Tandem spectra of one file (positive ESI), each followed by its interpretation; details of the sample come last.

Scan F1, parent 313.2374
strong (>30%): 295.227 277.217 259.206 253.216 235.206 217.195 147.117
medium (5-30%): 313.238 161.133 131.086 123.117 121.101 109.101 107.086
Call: The ion is C18H33O4+. Confidence 1.00. RT 6.7 min.
Assigned peaks: 107.086 = C8H11+; 109.101 = C8H13+; 121.101 = C9H13+ loss of C9H20O4; 123.117 = C9H15+ loss of C9H18O4; 131.086 = C10H11+ loss of C8H22O4; 147.117 = C11H15+ loss of C7H18O4; 161.133 = C12H17+ loss of C6H16O4; 217.195 = C16H25+ loss of C2H8O4; 235.206 = C16H27O+ loss of C2H6O3; 253.216 = C16H29O2+ loss of C2H4O2; 259.206 = C18H27O+ loss of 3 H2O; 277.217 = C18H29O2+ loss of 2 H2O; 295.227 = C18H31O3+ loss of H2O; 313.238 = precursor

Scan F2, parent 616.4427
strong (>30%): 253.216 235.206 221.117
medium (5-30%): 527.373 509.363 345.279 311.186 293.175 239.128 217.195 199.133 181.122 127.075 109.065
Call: Ion C33H62NO9+, likely [M+NH4]+ of C33H58O9; structure open. Confidence 0.95. RT 6.7 min.
Assigned peaks: 109.065 = C7H9O+; 127.075 = C7H11O2+; 181.122 = C11H17O2+; 199.133 = C11H19O3+; 217.195 = C16H25+; 221.117 = C13H17O3+; 235.206 = C16H27O+; 239.128 = C13H19O4+; 253.216 = C16H29O2+; 293.175 = C17H25O4+; 311.186 = C17H27O5+; 527.373 = C33H51O5+ loss of H11NO4

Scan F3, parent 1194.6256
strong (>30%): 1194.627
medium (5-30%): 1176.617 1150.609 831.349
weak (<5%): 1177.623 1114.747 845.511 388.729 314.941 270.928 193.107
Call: Unassigned. RT 6.6 min.

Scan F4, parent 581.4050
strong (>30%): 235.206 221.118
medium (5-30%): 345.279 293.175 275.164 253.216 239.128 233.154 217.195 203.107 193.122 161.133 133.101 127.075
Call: The ion is C33H57O8+. Confidence 0.99. RT 6.7 min.
Assigned peaks: 127.075 = C7H11O2+; 133.101 = C10H13+; 161.133 = C12H17+; 193.122 = C12H17O2+; 203.107 = C13H15O2+; 217.195 = C16H25+; 221.118 = C13H17O3+; 233.154 = C15H21O2+; 235.206 = C16H27O+; 239.128 = C13H19O4+; 253.216 = C16H29O2+; 275.164 = C17H23O3+; 293.175 = C17H25O4+; 345.279 = C23H37O2+

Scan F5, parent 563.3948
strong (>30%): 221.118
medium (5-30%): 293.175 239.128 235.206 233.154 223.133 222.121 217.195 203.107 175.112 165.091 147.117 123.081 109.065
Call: The ion is C33H55O7+. Confidence 0.97. RT 6.7 min.
Assigned peaks: 109.065 = C7H9O+; 123.081 = C8H11O+; 147.117 = C11H15+; 165.091 = C10H13O2+; 175.112 = C12H15O+; 203.107 = C13H15O2+; 217.195 = C16H25+; 221.118 = C13H17O3+; 223.133 = C13H19O3+; 233.154 = C15H21O2+; 235.206 = C16H27O+; 239.128 = C13H19O4+; 293.175 = C17H25O4+

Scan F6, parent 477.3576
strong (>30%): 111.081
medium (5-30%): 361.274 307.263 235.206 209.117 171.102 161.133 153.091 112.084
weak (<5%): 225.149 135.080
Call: Best ion formula, uncertain: C29H49O5+. Confidence 0.84. RT 6.6 min.
Assigned peaks: 111.081 = C7H11O+; 135.080 = C9H11O+; 153.091 = C9H13O2+; 161.133 = C12H17+; 171.102 = C9H15O3+; 209.117 = C12H17O3+; 225.149 = C13H21O3+; 235.206 = C16H27O+; 307.263 = C20H35O2+ loss of C9H14O3; 361.274 = C23H37O3+ loss of C6H12O2

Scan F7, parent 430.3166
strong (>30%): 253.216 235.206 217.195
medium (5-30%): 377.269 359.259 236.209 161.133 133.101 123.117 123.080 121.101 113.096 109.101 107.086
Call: Ion C23H44NO6+, likely [M+NH4]+ of C23H40O6; structure open. Confidence 0.98. RT 6.7 min.
Assigned peaks: 107.086 = C8H11+; 109.101 = C8H13+; 113.096 = C7H13O+; 121.101 = C9H13+; 123.080 = C8H11O+; 123.117 = C9H15+; 133.101 = C10H13+; 161.133 = C12H17+; 217.195 = C16H25+; 235.206 = C16H27O+ loss of C7H17NO5; 253.216 = C16H29O2+ loss of C7H15NO4; 359.259 = C23H35O3+ loss of H9NO3; 377.269 = C23H37O4+ loss of 2 H2O + NH3

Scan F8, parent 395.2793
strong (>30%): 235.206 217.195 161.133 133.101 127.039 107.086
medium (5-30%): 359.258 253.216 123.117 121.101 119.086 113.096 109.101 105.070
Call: Best ion formula, uncertain: C23H39O5+. Confidence 0.74. RT 6.7 min.
Assigned peaks: 105.070 = C8H9+; 107.086 = C8H11+; 109.101 = C8H13+; 113.096 = C7H13O+; 119.086 = C9H11+; 121.101 = C9H13+; 123.117 = C9H15+; 127.039 = C6H7O3+; 133.101 = C10H13+; 161.133 = C12H17+; 217.195 = C16H25+ loss of C7H14O5; 235.206 = C16H27O+ loss of C7H12O4; 253.216 = C16H29O2+ loss of C7H10O3; 359.258 = C23H35O3+ loss of 2 H2O

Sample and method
Organism: Variovorax sp. YR750
Acquired on: Q Exactive
This injection: material: culture supernatant; medium: R2A; extract: methanol-water (1:1); method: C18 reverse phase, positive mode, Q Exactive; strain: Variovorax sp. YR750
Data set: Populus trees 153 microbial isolates
MassIVE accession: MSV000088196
